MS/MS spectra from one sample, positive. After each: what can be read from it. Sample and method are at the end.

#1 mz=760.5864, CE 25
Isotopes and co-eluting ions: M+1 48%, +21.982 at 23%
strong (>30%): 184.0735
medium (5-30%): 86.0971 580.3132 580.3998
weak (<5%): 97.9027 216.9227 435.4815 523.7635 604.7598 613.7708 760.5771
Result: Lipid: PC 34:1 (C42H82NO8P, [M+H]+). Observed at 15.1 min.

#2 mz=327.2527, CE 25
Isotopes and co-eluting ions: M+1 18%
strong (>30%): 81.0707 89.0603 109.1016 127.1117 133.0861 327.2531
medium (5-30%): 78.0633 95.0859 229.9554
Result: Composition C19H35O4+; not identified further. Observed at 15.1 min.

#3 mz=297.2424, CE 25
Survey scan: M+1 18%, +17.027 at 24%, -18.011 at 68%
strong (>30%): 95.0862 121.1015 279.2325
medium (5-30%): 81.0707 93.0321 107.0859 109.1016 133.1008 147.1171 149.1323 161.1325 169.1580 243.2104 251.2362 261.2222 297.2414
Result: Composition C18H33O3+; not identified further. Observed at 15.2 min.

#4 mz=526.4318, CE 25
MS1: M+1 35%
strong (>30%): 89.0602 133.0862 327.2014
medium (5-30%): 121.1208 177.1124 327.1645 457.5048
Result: Ion C27H60NO8+, likely [M+NH4]+ of C27H56O8; structure open. Likely class: Organooxygen compounds. Observed at 15.2 min.
Possible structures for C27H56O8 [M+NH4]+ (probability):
CCCCCCCCCCCCCOCCOCCOCCOCCOCCOCCOCCO, p=19%
CCCCCCCCCCCC(C)OCCOCCOCCOCCOCCOCCOCCO (in silico), p=10%
none of these, p=71%

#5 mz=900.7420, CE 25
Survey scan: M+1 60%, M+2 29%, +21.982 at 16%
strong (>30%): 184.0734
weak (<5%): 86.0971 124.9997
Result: Level 3: PC 44:1 | C52H102NO8P | [M+H]+. Observed at 15.2 min.

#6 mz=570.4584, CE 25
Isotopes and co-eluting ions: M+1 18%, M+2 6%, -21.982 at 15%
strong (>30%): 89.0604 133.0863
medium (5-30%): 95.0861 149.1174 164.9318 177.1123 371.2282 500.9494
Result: Ion C29H64NO9+, likely [M+NH4]+ of C29H60O9; structure open. Likely class: Organooxygen compounds. Observed at 15.2 min.
Possible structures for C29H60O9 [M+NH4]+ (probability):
CCCCCCCCCCCC(C)OCCOCCOCCOCCOCCOCCOCCOCCO, p=26%
CCCCCCCCCCCCCOCCOCCOCCOCCOCCOCCOCCOCCO, p=14%
CCCCCCCCCCC(CC)OCCOCCOCCOCCOCCOCCOCCOCCO (in silico), p=4%
CCCCCCC(CCCCCC)OCCOCCOCCOCCOCCOCCOCCOCCO (in silico), p=3%
none of these, p=53%

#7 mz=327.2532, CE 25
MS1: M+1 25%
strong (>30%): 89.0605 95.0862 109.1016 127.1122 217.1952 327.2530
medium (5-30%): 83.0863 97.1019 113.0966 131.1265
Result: Fragments: 127.1122 C8H15O+, 109.1016 C8H13+, 95.0862 C7H11+. Composition C19H35O4+; not identified further. Observed at 15.3 min.

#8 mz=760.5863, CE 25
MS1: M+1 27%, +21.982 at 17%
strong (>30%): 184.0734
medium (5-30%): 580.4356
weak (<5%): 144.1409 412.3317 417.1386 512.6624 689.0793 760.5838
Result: Lipid: PC 34:1 (C42H82NO8P, [M+H]+). Sum composition; the individual chains are not resolved. Observed at 15.3 min.

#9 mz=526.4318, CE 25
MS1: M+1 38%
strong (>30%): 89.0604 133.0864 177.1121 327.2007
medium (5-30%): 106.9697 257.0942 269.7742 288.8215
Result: Ion C27H60NO8+, likely [M+NH4]+ of C27H56O8; structure open. Likely class: Organooxygen compounds. Observed at 15.3 min.
Possible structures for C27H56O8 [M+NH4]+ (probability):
CCCCCCCCCCCCCOCCOCCOCCOCCOCCOCCOCCO, p=19%
CCCCCCCCCCCC(C)OCCOCCOCCOCCOCCOCCOCCO (in silico), p=10%
none of these, p=71%

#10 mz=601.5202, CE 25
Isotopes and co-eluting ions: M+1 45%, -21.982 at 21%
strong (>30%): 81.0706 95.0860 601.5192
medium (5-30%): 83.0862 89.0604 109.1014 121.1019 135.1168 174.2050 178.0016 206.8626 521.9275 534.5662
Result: Tentative composition C39H69O4+. Observed at 15.3 min.

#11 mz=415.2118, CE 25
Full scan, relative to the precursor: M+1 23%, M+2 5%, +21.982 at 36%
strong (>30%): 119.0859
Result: Composition C24H31O6+; not identified further. Observed at 15.3 min.
Possible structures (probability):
Schizandrin, COc1cc2c(c(OC)c1OC)-c1c(cc(OC)c(OC)c1OC)CC(C)(O)C(C)C2 as [M+H-H2O]+, p=30%
CCc1ccc(C2OC3COC(c4ccc(CC)cc4)OC3C(C(O)CO)O2)cc1 as [M+H]+, p=5%
none of these, p=65%

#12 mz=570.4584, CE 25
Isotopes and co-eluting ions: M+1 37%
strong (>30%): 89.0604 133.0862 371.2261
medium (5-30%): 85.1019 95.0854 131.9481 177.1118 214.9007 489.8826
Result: Ion C29H64NO9+, likely [M+NH4]+ of C29H60O9; structure open. Likely class: Organooxygen compounds. Observed at 15.4 min.
Possible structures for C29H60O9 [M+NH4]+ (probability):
CCCCCCCCCCCC(C)OCCOCCOCCOCCOCCOCCOCCOCCO, p=26%
CCCCCCCCCCCCCOCCOCCOCCOCCOCCOCCOCCOCCO, p=14%
CCCCCCCCCCC(CC)OCCOCCOCCOCCOCCOCCOCCOCCO (in silico), p=4%
CCCCCCC(CCCCCC)OCCOCCOCCOCCOCCOCCOCCOCCO (in silico), p=3%
none of these, p=53%

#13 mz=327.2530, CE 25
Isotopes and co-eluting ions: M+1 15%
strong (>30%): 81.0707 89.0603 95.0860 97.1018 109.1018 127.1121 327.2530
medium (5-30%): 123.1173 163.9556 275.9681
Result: Composition C19H35O4+; not identified further. Observed at 15.4 min.

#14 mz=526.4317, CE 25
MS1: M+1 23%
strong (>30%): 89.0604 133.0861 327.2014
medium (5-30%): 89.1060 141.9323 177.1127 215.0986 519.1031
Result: Ion C27H60NO8+, likely [M+NH4]+ of C27H56O8; structure open. Likely class: Organooxygen compounds. Observed at 15.4 min.
Possible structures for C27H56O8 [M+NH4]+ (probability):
CCCCCCCCCCCCCOCCOCCOCCOCCOCCOCCOCCO, p=19%
CCCCCCCCCCCC(C)OCCOCCOCCOCCOCCOCCOCCO (in silico), p=10%
none of these, p=71%

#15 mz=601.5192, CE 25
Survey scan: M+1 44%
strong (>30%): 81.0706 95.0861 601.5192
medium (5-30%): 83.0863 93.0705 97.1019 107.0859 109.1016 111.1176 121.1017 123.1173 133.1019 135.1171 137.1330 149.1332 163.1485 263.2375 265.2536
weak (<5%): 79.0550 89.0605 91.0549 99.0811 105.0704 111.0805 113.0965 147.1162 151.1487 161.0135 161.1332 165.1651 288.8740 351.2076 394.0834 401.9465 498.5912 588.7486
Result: Composition C39H69O4+; not identified further. Likely class: Glycerolipids. Observed at 15.5 min.

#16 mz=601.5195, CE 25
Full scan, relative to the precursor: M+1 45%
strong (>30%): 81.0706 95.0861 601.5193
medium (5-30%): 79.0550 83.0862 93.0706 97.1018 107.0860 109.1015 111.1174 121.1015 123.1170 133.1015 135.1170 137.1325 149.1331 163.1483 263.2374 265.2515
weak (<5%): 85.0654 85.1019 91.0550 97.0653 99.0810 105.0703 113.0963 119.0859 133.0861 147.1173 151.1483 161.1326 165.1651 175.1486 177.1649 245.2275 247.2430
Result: Main product ions: 109.1015 C8H13+, 95.0861 C7H11+, 83.0862 C6H11+, 81.0706 C6H9+. Composition C39H69O4+; not identified further. Likely class: Glycerolipids. Observed at 15.6 min.

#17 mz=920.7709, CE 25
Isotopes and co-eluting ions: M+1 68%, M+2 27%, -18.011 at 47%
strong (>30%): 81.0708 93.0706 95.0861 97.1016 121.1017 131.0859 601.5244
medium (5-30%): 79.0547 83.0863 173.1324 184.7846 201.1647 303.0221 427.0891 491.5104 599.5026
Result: Fragment formulas: 95.0861 C7H11+, 81.0708 C6H9+. Composition C59H102NO6+; not identified further. Likely class: Glycerolipids. Observed at 15.6 min.

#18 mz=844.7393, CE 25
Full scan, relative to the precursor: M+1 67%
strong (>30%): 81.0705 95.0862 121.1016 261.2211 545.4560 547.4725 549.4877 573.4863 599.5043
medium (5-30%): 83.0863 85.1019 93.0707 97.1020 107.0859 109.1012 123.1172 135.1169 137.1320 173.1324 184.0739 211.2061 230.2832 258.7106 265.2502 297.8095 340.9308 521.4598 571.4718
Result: Level 3: TG 50:4 | C53H94O6 | [M+NH4]+. Observed at 15.7 min.

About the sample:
Sample origin: Homo sapiens
Acquired on: Thermo Q Exactive Orbitrap
Strain: RCC4
Genotype: STBD1 knockdown (shSTBD1)
Material: renal cancer cells
Extract: methanol-chloroform lipid extraction
Method: positive ion mode
Medium: DMEM with 10% fetal bovine serum
Data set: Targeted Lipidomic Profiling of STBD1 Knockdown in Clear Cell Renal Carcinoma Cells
